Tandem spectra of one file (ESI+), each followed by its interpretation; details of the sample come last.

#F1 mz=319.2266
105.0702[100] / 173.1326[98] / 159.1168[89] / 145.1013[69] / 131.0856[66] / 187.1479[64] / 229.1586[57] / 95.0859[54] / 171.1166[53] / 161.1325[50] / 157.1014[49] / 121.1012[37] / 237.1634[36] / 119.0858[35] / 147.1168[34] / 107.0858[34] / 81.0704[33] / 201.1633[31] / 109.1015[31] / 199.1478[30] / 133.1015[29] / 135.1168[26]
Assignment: Fragment formulas: 173.1326 C13H17+, 159.1168 C12H15+, 105.0702 C8H9+. Level 3: C20H30O3 | [M+H]+ | CC1=CC(=O)C(=O)C(C)CC(CO)C(C)CC2C=C(C)C2CC1 or isomer Ambiguous: 7-hydroxy-10-(hydroxymethyl)-4,8,11,15-tetramethylbicyclo[11.2.0]pentadeca-4,8,14-trien-6-one (CC1=CC(=O)C(O)C(C)=CC(CO)C(C)CC2C=C(C)C2CC1) fits too. Retention 5.4 min.

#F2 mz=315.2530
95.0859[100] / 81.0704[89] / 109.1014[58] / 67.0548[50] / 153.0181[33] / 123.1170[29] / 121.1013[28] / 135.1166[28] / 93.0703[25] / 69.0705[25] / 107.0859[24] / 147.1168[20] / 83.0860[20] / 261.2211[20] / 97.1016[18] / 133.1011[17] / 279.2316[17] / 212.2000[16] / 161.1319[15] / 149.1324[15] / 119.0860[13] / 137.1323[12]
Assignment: FA 18:1;O2, C18H34O4, [M+H]+ (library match). Compound class: fatty acid. Retention 3.5 min.

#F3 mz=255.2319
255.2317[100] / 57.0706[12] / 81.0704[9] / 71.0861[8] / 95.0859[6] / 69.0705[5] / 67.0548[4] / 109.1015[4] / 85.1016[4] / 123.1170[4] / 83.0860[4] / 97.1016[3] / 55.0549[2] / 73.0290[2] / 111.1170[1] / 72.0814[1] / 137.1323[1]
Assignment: Peaks explained: 81.0704 C6H9+, 71.0861 C5H11+, 57.0706 C4H9+. Tentative: FA 16:1 (C16H30O2, [M+H]+). (fatty acid). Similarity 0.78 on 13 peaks. Retention 5.3 min.

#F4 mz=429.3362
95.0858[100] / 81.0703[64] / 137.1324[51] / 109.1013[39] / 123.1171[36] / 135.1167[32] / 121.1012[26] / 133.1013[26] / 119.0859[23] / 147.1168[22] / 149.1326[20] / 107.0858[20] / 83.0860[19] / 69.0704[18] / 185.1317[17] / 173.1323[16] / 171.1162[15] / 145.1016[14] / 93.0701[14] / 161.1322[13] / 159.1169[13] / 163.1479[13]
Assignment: Tentative: Ergosterol peroxide (C28H44O3, [M+H]+), C(C)(C=CC(C)C1CCC2C1(C)CCC1C23C=CC2(CC(O)CCC12C)OO3)C(C)C, or a close isomer. Retention 4.4 min.

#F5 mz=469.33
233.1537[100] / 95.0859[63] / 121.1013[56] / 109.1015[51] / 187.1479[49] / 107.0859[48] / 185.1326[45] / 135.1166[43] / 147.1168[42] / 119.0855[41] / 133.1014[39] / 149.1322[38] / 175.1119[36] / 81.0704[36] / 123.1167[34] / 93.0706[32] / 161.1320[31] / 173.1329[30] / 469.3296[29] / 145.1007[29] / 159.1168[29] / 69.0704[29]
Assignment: Level 4: C30H44O4 | [M+H]+. Retention 5.8 min.

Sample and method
Organism or sample type: Euphorbiaceae
MS platform: Q-Exactive Plus
Preparation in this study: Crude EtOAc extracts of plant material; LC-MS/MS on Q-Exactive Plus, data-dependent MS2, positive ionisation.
Extract: ethyl acetate
Method: Q-Exactive Plus, ddMS2, positive mode
Setting: New Caledonia
Material: plant crude extract
Study: New Caledonian Euphorbiaceae part2
